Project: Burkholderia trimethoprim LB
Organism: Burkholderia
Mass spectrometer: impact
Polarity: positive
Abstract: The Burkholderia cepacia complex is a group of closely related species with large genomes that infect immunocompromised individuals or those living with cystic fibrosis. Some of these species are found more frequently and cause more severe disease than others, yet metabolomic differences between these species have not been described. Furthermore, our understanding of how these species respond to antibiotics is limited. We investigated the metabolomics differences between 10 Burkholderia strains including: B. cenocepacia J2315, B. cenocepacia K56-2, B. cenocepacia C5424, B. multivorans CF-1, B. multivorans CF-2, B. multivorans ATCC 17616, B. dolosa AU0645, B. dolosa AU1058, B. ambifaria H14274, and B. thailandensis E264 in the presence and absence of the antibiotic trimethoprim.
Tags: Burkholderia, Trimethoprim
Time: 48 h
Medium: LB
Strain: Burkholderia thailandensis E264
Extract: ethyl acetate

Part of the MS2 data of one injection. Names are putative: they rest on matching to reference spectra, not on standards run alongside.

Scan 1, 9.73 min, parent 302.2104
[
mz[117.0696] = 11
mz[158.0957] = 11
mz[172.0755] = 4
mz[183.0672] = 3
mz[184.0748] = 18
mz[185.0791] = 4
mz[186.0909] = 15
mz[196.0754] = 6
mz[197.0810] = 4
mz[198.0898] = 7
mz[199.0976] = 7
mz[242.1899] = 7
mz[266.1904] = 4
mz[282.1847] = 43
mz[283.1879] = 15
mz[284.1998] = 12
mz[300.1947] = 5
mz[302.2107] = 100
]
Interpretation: Ion C19H28NO2+; neutral C19H27NO2, RDBE 7; structure open.
Annotated peaks: 302.2107 = C19H28NO2+ (precursor); 284.1998 = C19H26NO+ (H2O lost); 266.1904 = C19H24N+ (2 H2O lost); 242.1899 = C17H24N+ (C2H4O2 lost); 199.0976 = C13H13NO+•; 186.0909 = C12H12NO+; 172.0755 = C11H10NO+; 158.0957 = C11H12N+; 117.0696 = C9H9+

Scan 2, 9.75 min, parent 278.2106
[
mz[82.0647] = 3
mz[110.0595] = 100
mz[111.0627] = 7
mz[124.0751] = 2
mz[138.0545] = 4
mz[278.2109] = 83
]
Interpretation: Ion formula C17H28NO2+; adduct and structure open. Confidence 0.99.
Annotated peaks: 278.2109 = C17H28NO2+ (precursor); 110.0595 = C6H8NO+

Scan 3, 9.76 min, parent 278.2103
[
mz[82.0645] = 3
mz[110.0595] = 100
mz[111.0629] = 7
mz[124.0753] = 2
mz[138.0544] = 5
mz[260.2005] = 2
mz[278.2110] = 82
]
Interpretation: Ion formula C17H28NO2+; adduct and structure open. Confidence 0.99.
Annotated peaks: 278.2110 = C17H28NO2+ (precursor); 138.0544 = C7H8NO2+; 110.0595 = C6H8NO+

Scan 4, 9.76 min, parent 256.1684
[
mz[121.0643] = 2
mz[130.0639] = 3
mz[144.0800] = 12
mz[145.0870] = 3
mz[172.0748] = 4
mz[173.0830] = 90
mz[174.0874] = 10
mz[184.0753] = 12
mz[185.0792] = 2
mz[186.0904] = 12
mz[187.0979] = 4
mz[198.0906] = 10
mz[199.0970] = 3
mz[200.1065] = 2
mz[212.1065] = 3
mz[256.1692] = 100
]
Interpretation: [M+H]+ of 2-(2-Heptenyl)-3-methyl-4-quinolinol (C17H21NO); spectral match. c1cccc2c(=O)c(C)c(CC=CCCCC)[nH]c12. Belongs to Quinolines and derivatives.
Annotated peaks: 256.1692 = C17H22NO+ (precursor); 212.1065 = C14H14NO+ (C3H8 lost); 200.1065 = C13H14NO+ (*C=CCc1[nH]c2ccccc2c(=O)c1C); 198.0906 = C13H12NO+ (*C=CCc1[nH]c2ccccc2c(=O)c1C); 186.0904 = C12H12NO+ (C5H10 lost); 184.0753 = C12H10NO+ (C5H12 lost); 173.0830 = C11H11NO+•; 172.0748 = C11H10NO+ (*Cc1[nH]c2ccccc2c(=O)c1C); 144.0800 = C10H10N+; 130.0639 = C9H8N+

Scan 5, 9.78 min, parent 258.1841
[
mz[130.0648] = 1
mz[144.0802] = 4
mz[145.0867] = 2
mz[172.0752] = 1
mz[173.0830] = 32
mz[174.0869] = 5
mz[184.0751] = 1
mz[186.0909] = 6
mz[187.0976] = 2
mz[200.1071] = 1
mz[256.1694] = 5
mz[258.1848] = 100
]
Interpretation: Level 2: HMHQ | C17H23NO | [M+H]+ | CCCCCCCc1nc2ccccc2c(O)c1C. Belongs to Organoheterocyclic compounds / Quinolines and derivatives.
Annotated peaks: 258.1848 = C17H24NO+ (precursor); 200.1071 = C13H14NO+ (*CCCc1nc2ccccc2c(O)c1C); 186.0909 = C12H12NO+ (*CCc1nc2ccccc2c(O)c1C); 173.0830 = C11H11NO+•; 172.0752 = C11H10NO+ (*Cc1nc2ccccc2c(O)c1C); 144.0802 = C10H10N+; 130.0648 = C9H8N+

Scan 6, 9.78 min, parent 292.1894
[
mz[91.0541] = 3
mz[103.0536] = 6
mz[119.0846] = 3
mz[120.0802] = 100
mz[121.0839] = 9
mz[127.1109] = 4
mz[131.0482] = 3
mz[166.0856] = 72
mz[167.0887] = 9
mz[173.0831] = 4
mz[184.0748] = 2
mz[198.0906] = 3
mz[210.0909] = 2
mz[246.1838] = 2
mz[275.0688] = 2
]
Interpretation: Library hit: Phe-C8:0; C17H25NO3; [M+H]+; OC(=O)C(Cc1ccccc1)NC(=O)CCCCCCC.
Annotated peaks: 246.1838 = C16H24NO+ (CH2O2 lost); 166.0856 = C9H12NO2+ (*NC(Cc1ccccc1)C(=O)O); 131.0482 = C9H7O+; 127.1109 = C8H15O+ (*C(=O)CCCCCCC); 120.0802 = C8H10N+ phenylalanine immonium; 103.0536 = C8H7+

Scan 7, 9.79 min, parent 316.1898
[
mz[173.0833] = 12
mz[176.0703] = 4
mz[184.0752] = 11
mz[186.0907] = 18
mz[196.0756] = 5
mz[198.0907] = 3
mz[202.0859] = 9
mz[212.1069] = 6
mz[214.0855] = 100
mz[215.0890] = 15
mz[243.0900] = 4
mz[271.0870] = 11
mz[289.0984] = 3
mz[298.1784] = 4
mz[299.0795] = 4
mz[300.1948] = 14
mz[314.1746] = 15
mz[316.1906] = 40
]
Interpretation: Ion C19H26NO3+, likely [M+H]+ of C19H25NO3; structure open. Confidence 0.76.
Annotated peaks: 316.1906 = C19H26NO3+ (precursor); 298.1784 = C19H24NO2+ (H2O lost); 214.0855 = C13H12NO2+; 212.1069 = C14H14NO+; 202.0859 = C12H12NO2+; 186.0907 = C12H12NO+; 184.0752 = C12H10NO+; 176.0703 = C10H10NO2+; 173.0833 = C11H11NO+•

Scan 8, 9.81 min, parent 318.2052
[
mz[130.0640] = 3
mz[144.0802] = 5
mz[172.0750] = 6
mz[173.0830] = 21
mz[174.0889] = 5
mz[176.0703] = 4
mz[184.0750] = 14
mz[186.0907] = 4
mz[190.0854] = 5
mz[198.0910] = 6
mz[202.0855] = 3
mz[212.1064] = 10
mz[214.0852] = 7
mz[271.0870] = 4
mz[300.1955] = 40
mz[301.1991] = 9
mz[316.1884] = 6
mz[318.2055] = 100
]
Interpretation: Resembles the [M+H]+ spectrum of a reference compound (CCCCCCC=CCc1c(C)c(O)c2ccccc2[n+]1[O-], m/z 300.1958); the precursor differs by +H2O. That gives C19H28NO3+. The formula is firmer than the structure.
Annotated peaks: 318.2055 = C19H28NO3+ (precursor); 300.1955 = C19H26NO2+ (H2O lost); 202.0855 = C12H12NO2+; 190.0854 = C11H12NO2+; 186.0907 = C12H12NO+; 176.0703 = C10H10NO2+; 173.0830 = C11H11NO+•; 172.0750 = C11H10NO+; 144.0802 = C10H10N+; 130.0640 = C9H8N+

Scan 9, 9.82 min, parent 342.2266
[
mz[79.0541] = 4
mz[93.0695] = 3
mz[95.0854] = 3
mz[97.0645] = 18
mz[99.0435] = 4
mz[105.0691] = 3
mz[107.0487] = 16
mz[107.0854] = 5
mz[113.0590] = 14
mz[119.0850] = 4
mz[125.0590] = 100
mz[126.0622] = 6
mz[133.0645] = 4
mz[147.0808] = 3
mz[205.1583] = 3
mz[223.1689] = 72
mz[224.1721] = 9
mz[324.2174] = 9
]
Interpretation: Ion formula C18H32NO5+; adduct and structure open. Confidence 0.95.
Annotated peaks: 324.2174 = C18H30NO4+ (H2O lost); 223.1689 = C14H23O2+; 133.0645 = C9H9O+; 125.0590 = C7H9O2+; 113.0590 = C6H9O2+; 107.0854 = C8H11+; 107.0487 = C7H7O+; 97.0645 = C6H9O+

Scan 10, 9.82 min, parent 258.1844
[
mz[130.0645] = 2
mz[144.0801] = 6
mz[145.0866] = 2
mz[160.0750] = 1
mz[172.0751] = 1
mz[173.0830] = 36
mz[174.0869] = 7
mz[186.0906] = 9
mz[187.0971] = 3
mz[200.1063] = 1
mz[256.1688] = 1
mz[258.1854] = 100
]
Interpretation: Neutral formula C17H23NO ([M+H]+); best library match HMHQ, SMILES CCCCCCCc1nc2ccccc2c(O)c1C. Belongs to Quinolines and derivatives.
Annotated peaks: 258.1854 = C17H24NO+ (precursor); 200.1063 = C13H14NO+ (*CCCc1nc2ccccc2c(O)c1C); 186.0906 = C12H12NO+ (*CCc1nc2ccccc2c(O)c1C); 173.0830 = C11H11NO+•; 172.0751 = C11H10NO+ (*Cc1nc2ccccc2c(O)c1C); 160.0750 = C10H10NO+ (*c1nc2ccccc2c(O)c1C); 144.0801 = C10H10N+; 130.0645 = C9H8N+

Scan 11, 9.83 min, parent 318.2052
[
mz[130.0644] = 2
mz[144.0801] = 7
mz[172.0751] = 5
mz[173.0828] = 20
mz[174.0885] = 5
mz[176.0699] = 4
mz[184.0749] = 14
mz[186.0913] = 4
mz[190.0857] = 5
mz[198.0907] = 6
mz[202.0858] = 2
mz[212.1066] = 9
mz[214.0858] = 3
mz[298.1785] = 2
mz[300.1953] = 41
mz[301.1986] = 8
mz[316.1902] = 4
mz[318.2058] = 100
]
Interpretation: Level 3: related to the [M+H]+ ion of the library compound, CCCCCCC=CCc1c(C)c(O)c2ccccc2[n+]1[O-], with +H2O (+18.0106 Da). That gives C19H28NO3+. The formula is firmer than the structure.
Annotated peaks: 318.2058 = C19H28NO3+ (precursor); 300.1953 = C19H26NO2+ (H2O lost); 202.0858 = C12H12NO2+; 190.0857 = C11H12NO2+; 186.0913 = C12H12NO+; 176.0699 = C10H10NO2+; 173.0828 = C11H11NO+•; 172.0751 = C11H10NO+; 144.0801 = C10H10N+; 130.0644 = C9H8N+

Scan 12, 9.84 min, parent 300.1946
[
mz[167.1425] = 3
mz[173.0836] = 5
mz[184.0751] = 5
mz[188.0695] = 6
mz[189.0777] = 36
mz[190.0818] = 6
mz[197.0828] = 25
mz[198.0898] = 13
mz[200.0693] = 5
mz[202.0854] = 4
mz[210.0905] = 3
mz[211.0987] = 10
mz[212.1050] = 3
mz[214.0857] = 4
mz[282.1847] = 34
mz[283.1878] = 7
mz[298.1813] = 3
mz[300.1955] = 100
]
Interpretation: Ion formula C19H26NO2+; adduct and structure open. Class: Quinolines and derivatives. Confidence 1.00.
Annotated peaks: 300.1955 = C19H26NO2+ (precursor); 282.1847 = C19H24NO+ (H2O lost); 214.0857 = C13H12NO2+ (C6H14 lost); 211.0987 = C14H13NO+•; 202.0854 = C12H12NO2+ (C7H14 lost); 200.0693 = C12H10NO2+; 198.0898 = C13H12NO+; 197.0828 = C13H11NO+•; 189.0777 = C11H11NO2+•; 188.0695 = C11H10NO2+; 184.0751 = C12H10NO+; 173.0836 = C11H11NO+•; 167.1425 = C11H19O+

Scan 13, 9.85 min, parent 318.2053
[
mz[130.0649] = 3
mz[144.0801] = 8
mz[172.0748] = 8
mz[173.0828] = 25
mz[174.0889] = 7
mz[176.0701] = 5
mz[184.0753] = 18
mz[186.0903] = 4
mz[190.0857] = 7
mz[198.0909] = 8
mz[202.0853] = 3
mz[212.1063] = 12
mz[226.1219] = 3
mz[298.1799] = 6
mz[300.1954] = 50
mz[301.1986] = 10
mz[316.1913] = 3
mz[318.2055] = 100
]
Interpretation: The ion is best explained as C19H28NO3+.
Annotated peaks: 318.2055 = C19H28NO3+ (precursor); 300.1954 = C19H26NO2+ (H2O lost); 202.0853 = C12H12NO2+; 190.0857 = C11H12NO2+; 186.0903 = C12H12NO+; 176.0701 = C10H10NO2+; 173.0828 = C11H11NO+•; 172.0748 = C11H10NO+; 144.0801 = C10H10N+; 130.0649 = C9H8N+

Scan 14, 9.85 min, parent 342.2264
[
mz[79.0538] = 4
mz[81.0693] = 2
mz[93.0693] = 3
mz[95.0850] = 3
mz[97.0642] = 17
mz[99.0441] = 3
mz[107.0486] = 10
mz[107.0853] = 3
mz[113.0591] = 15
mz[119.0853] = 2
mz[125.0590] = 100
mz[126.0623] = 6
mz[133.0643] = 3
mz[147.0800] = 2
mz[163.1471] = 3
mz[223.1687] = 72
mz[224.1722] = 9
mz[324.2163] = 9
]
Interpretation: Ion formula C18H32NO5+; adduct and structure open. Confidence 0.95.
Annotated peaks: 324.2163 = C18H30NO4+ (H2O lost); 223.1687 = C14H23O2+; 125.0590 = C7H9O2+; 113.0591 = C6H9O2+; 107.0486 = C7H7O+; 97.0642 = C6H9O+

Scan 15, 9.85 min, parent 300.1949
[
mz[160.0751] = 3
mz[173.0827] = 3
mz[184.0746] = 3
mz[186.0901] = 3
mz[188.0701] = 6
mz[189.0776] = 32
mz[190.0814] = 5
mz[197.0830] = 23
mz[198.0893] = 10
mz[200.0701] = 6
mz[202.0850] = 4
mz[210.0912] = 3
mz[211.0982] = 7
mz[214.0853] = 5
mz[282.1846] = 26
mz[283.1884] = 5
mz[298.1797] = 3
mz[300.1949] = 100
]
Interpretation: Ion formula C19H26NO2+; adduct and structure open. Class: Quinolines and derivatives. Confidence 1.00.
Annotated peaks: 300.1949 = C19H26NO2+ (precursor); 282.1846 = C19H24NO+ (H2O lost); 214.0853 = C13H12NO2+ (C6H14 lost); 211.0982 = C14H13NO+•; 202.0850 = C12H12NO2+ (C7H14 lost); 200.0701 = C12H10NO2+; 198.0893 = C13H12NO+; 197.0830 = C13H11NO+•; 189.0776 = C11H11NO2+•; 188.0701 = C11H10NO2+; 186.0901 = C12H12NO+; 184.0746 = C12H10NO+; 160.0751 = C10H10NO+

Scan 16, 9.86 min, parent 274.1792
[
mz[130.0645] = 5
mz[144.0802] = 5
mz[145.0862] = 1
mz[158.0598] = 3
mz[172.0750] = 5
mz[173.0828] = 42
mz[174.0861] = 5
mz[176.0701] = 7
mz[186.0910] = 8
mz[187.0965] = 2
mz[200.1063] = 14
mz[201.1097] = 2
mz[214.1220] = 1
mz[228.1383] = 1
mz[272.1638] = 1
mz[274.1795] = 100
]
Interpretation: Level 3: related to the [M+H]+ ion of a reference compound, CCCCCCCCCc1c(C)c(O)c2ccccc2[n+]1[O-], with -C2H4 (-28.0313 Da). Ion C17H24NO2+, neutral C17H23NO2.
Annotated peaks: 274.1795 = C17H24NO2+ (precursor); 228.1383 = C15H18NO+ (C2H6O lost); 214.1220 = C14H16NO+ (C3H8O lost); 200.1063 = C13H14NO+ (C4H10O lost); 186.0910 = C12H12NO+ (C5H12O lost); 176.0701 = C10H10NO2+ (C7H14 lost); 173.0828 = C11H11NO+•; 172.0750 = C11H10NO+; 158.0598 = C10H8NO+; 144.0802 = C10H10N+; 130.0645 = C9H8N+

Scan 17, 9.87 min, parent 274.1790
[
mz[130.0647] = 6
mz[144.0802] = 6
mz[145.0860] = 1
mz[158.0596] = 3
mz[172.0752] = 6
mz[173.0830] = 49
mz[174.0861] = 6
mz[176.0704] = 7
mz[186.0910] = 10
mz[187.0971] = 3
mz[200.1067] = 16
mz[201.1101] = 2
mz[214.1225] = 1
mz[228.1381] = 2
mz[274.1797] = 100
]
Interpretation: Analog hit: a known compound | CCCCCCCCCc1c(C)c(O)c2ccccc2[n+]1[O-] | [M+H]+ | delta -28.0313 | -C2H4. Ion C17H24NO2+, neutral C17H23NO2. The scaffold is a hypothesis.
Annotated peaks: 274.1797 = C17H24NO2+ (precursor); 228.1381 = C15H18NO+ (C2H6O lost); 214.1225 = C14H16NO+ (C3H8O lost); 200.1067 = C13H14NO+ (C4H10O lost); 186.0910 = C12H12NO+ (C5H12O lost); 176.0704 = C10H10NO2+ (C7H14 lost); 173.0830 = C11H11NO+•; 172.0752 = C11H10NO+; 158.0596 = C10H8NO+; 144.0802 = C10H10N+; 130.0647 = C9H8N+

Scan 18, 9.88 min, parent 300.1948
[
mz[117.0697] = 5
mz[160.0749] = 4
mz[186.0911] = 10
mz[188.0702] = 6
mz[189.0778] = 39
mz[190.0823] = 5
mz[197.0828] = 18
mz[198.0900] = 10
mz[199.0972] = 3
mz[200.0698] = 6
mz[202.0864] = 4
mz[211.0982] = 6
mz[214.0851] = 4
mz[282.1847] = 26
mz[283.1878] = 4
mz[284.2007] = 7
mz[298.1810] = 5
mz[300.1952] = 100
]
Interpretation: Ion formula C19H26NO2+; adduct and structure open. Class: Quinolines and derivatives. Confidence 1.00. Possibly an in-source product of 13.
Annotated peaks: 300.1952 = C19H26NO2+ (precursor); 282.1847 = C19H24NO+ (H2O lost); 214.0851 = C13H12NO2+ (C6H14 lost); 211.0982 = C14H13NO+•; 202.0864 = C12H12NO2+ (C7H14 lost); 200.0698 = C12H10NO2+; 198.0900 = C13H12NO+; 197.0828 = C13H11NO+•; 189.0778 = C11H11NO2+•; 188.0702 = C11H10NO2+; 186.0911 = C12H12NO+; 160.0749 = C10H10NO+; 117.0697 = C9H9+

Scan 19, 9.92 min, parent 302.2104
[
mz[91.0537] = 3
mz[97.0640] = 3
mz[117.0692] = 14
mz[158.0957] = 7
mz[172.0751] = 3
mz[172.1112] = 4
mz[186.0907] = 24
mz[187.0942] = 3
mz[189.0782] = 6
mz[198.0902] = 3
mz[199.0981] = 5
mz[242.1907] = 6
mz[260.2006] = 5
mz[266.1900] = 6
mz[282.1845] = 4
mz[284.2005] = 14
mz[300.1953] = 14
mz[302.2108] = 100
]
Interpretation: Ion C19H28NO2+, likely [M+H]+ of C19H27NO2; structure open. Class: Quinolines and derivatives. Confidence 0.96.
Annotated peaks: 302.2108 = C19H28NO2+ (precursor); 284.2005 = C19H26NO+ (H2O lost); 266.1900 = C19H24N+ (2 H2O lost); 260.2006 = C17H26NO+ (C2H2O lost); 242.1907 = C17H24N+ (C2H4O2 lost); 199.0981 = C13H13NO+•; 189.0782 = C11H11NO2+•; 186.0907 = C12H12NO+; 172.1112 = C12H14N+; 172.0751 = C11H10NO+; 158.0957 = C11H12N+; 117.0692 = C9H9+; 97.0640 = C6H9O+; 91.0537 = C7H7+
Possible structures for C19H27NO2 [M+H]+ (probability): 1-hydroxy-3-methyl-2-nonylquinolin-4-one, CCCCCCCCCc1c(C)c(=O)c2ccccc2n1O (in silico) 0.06; 1-hydroxy-2-methyl-3-nonylquinolin-4-one, CCCCCCCCCc1c(C)n(O)c2ccccc2c1=O 0.05; other 0.89

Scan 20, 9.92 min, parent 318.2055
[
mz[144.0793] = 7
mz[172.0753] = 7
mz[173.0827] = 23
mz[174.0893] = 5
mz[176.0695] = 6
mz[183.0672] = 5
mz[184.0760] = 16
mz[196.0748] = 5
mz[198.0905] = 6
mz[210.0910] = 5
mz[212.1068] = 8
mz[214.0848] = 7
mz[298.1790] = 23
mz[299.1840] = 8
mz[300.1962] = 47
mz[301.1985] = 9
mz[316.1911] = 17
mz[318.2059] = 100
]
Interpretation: The ion is best explained as C19H28NO3+.
Annotated peaks: 318.2059 = C19H28NO3+ (precursor); 300.1962 = C19H26NO2+ (H2O lost); 176.0695 = C10H10NO2+; 174.0893 = C11H12NO+; 173.0827 = C11H11NO+•; 172.0753 = C11H10NO+; 144.0793 = C10H10N+

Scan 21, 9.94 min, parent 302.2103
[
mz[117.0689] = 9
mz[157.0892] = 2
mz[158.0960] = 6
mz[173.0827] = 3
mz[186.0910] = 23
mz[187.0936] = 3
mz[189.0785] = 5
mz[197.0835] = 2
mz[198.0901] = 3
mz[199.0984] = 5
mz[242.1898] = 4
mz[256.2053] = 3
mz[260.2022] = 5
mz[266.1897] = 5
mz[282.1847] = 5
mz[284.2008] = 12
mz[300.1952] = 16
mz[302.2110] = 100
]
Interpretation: Ion C19H28NO2+, likely [M+H]+ of C19H27NO2; structure open. Class: Quinolines and derivatives. Confidence 0.97.
Annotated peaks: 302.2110 = C19H28NO2+ (precursor); 284.2008 = C19H26NO+ (H2O lost); 266.1897 = C19H24N+ (2 H2O lost); 256.2053 = C18H26N+ (CH2O2 lost); 242.1898 = C17H24N+ (C2H4O2 lost); 199.0984 = C13H13NO+•; 189.0785 = C11H11NO2+•; 186.0910 = C12H12NO+; 173.0827 = C11H11NO+•; 158.0960 = C11H12N+; 117.0689 = C9H9+
Possible structures for C19H27NO2 [M+H]+ (probability): 1-hydroxy-3-methyl-2-nonylquinolin-4-one, CCCCCCCCCc1c(C)c(=O)c2ccccc2n1O (in silico) 0.06; 1-hydroxy-2-methyl-3-nonylquinolin-4-one, CCCCCCCCCc1c(C)n(O)c2ccccc2c1=O 0.05; other 0.89

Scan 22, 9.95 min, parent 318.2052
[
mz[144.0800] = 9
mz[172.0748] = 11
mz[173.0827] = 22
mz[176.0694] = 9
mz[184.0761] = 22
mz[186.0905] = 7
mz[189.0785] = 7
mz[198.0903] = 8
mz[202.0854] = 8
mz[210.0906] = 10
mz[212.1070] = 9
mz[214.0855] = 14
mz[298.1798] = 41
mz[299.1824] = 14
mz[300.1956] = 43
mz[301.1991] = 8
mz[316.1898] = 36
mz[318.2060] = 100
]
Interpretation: Precursor ion composition C19H28NO3+; no structure assigned.
Annotated peaks: 318.2060 = C19H28NO3+ (precursor); 300.1956 = C19H26NO2+ (H2O lost); 202.0854 = C12H12NO2+; 189.0785 = C11H11NO2+•; 186.0905 = C12H12NO+; 176.0694 = C10H10NO2+; 173.0827 = C11H11NO+•; 172.0748 = C11H10NO+; 144.0800 = C10H10N+

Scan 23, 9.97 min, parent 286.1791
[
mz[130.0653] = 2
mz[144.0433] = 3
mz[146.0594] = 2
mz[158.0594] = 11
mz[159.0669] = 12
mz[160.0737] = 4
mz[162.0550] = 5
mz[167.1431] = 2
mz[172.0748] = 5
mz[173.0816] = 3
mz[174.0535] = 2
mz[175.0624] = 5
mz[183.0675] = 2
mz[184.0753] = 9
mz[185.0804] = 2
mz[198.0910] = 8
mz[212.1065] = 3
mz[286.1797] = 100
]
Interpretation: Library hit: CCCCCC=CCc1c(C)c(O)c2ccccc2[n+]1[O-]; C18H23NO2; [M+H]+.
Annotated peaks: 286.1797 = C18H24NO2+ (precursor); 212.1065 = C14H14NO+ (C4H10O lost); 198.0910 = C13H12NO+ (C5H12O lost); 184.0753 = C12H10NO+; 183.0675 = C12H9NO+•; 175.0624 = C10H9NO2+•; 174.0535 = C10H8NO2+ (*c1c(C)c(O)c2ccccc2[n+]1[O-]); 173.0816 = C11H11NO+•; 172.0748 = C11H10NO+; 162.0550 = C9H8NO2+; 160.0737 = C10H10NO+; 159.0669 = C10H9NO+•; 158.0594 = C10H8NO+; 146.0594 = C9H8NO+; 144.0433 = C9H6NO+; 130.0653 = C9H8N+

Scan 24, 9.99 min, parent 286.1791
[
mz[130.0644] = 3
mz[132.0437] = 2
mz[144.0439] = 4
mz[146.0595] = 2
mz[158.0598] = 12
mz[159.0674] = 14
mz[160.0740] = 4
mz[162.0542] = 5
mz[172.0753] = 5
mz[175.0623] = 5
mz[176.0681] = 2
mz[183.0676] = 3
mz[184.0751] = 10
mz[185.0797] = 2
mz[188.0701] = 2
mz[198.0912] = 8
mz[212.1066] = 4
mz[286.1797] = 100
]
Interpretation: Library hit: CCCCCC=CCc1c(C)c(O)c2ccccc2[n+]1[O-]; C18H23NO2; [M+H]+.
Annotated peaks: 286.1797 = C18H24NO2+ (precursor); 212.1066 = C14H14NO+ (C4H10O lost); 198.0912 = C13H12NO+ (C5H12O lost); 188.0701 = C11H10NO2+ (*Cc1c(C)c(O)c2ccccc2[n+]1[O-]); 184.0751 = C12H10NO+; 183.0676 = C12H9NO+•; 175.0623 = C10H9NO2+•; 172.0753 = C11H10NO+; 162.0542 = C9H8NO2+; 160.0740 = C10H10NO+; 159.0674 = C10H9NO+•; 158.0598 = C10H8NO+; 146.0595 = C9H8NO+; 144.0439 = C9H6NO+; 132.0437 = C8H6NO+; 130.0644 = C9H8N+

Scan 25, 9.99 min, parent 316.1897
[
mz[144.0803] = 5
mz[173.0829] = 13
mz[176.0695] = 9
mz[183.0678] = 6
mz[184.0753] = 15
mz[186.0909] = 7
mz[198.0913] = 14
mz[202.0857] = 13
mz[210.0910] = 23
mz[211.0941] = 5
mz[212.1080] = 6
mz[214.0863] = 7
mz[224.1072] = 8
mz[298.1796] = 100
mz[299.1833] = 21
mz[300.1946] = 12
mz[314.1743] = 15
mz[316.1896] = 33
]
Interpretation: Ion C19H26NO3+, likely [M+H]+ of C19H25NO3; structure open. Confidence 0.91.
Annotated peaks: 316.1896 = C19H26NO3+ (precursor); 298.1796 = C19H24NO2+ (H2O lost); 214.0863 = C13H12NO2+; 202.0857 = C12H12NO2+; 198.0913 = C13H12NO+; 186.0909 = C12H12NO+; 184.0753 = C12H10NO+; 176.0695 = C10H10NO2+; 173.0829 = C11H11NO+•; 144.0803 = C10H10N+

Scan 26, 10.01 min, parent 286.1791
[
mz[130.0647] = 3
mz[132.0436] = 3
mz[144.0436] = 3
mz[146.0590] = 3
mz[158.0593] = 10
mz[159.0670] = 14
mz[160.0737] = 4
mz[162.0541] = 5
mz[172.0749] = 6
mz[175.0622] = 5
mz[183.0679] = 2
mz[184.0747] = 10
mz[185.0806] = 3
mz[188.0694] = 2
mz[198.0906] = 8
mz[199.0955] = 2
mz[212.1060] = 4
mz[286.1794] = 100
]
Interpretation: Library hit: [O-][n+]1c(CC=CCCCCC)c(C)c(O)c2ccccc21; C18H23NO2; [M+H]+. Stereochemistry is not determined.
Annotated peaks: 286.1794 = C18H24NO2+ (precursor); 212.1060 = C14H14NO+ (C4H10O lost); 198.0906 = C13H12NO+ (C5H12O lost); 188.0694 = C11H10NO2+ (*Cc1c(C)c(O)c2ccccc2[n+]1[O-]); 184.0747 = C12H10NO+; 183.0679 = C12H9NO+•; 175.0622 = C10H9NO2+•; 172.0749 = C11H10NO+; 162.0541 = C9H8NO2+; 160.0737 = C10H10NO+; 159.0670 = C10H9NO+•; 158.0593 = C10H8NO+; 146.0590 = C9H8NO+; 144.0436 = C9H6NO+; 132.0436 = C8H6NO+; 130.0647 = C9H8N+

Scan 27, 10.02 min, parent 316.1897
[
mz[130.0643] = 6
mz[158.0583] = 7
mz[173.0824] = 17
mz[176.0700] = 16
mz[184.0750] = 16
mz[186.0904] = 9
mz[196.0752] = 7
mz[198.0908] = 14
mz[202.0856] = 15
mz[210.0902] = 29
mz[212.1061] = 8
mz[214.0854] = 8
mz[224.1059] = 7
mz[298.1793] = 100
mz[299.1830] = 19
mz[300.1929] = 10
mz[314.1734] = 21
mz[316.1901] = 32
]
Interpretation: Ion C19H26NO3+, likely [M+H]+ of C19H25NO3; structure open. Confidence 0.90.
Annotated peaks: 316.1901 = C19H26NO3+ (precursor); 298.1793 = C19H24NO2+ (H2O lost); 214.0854 = C13H12NO2+; 212.1061 = C14H14NO+; 202.0856 = C12H12NO2+; 198.0908 = C13H12NO+; 186.0904 = C12H12NO+; 184.0750 = C12H10NO+; 176.0700 = C10H10NO2+; 173.0824 = C11H11NO+•; 158.0583 = C10H8NO+; 130.0643 = C9H8N+

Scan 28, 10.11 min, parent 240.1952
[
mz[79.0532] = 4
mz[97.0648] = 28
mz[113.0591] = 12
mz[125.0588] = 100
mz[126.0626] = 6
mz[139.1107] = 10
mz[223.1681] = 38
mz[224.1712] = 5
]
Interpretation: Ion formula probably C14H26NO2+. Confidence 0.73.
Annotated peaks: 223.1681 = C14H23O2+ (NH3 lost); 139.1107 = C9H15O+; 125.0588 = C7H9O2+; 113.0591 = C6H9O2+; 97.0648 = C6H9O+; 79.0532 = C6H7+

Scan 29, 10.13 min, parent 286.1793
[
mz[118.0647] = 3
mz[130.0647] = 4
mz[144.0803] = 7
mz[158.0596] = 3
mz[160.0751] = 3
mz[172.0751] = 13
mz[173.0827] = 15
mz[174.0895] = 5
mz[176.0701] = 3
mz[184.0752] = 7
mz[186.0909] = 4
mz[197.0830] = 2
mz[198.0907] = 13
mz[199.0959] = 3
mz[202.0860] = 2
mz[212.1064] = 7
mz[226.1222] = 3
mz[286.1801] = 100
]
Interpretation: Formula only (level 4): ion C18H24NO2+; adduct uncertain.
Annotated peaks: 286.1801 = C18H24NO2+ (precursor); 226.1222 = C15H16NO+ (C3H8O lost); 212.1064 = C14H14NO+ (C4H10O lost); 202.0860 = C12H12NO2+ (C6H12 lost); 198.0907 = C13H12NO+ (C5H12O lost); 197.0830 = C13H11NO+•; 186.0909 = C12H12NO+; 184.0752 = C12H10NO+; 176.0701 = C10H10NO2+; 174.0895 = C11H12NO+; 173.0827 = C11H11NO+•; 172.0751 = C11H10NO+; 160.0751 = C10H10NO+; 158.0596 = C10H8NO+; 144.0803 = C10H10N+; 130.0647 = C9H8N+; 118.0647 = C8H8N+
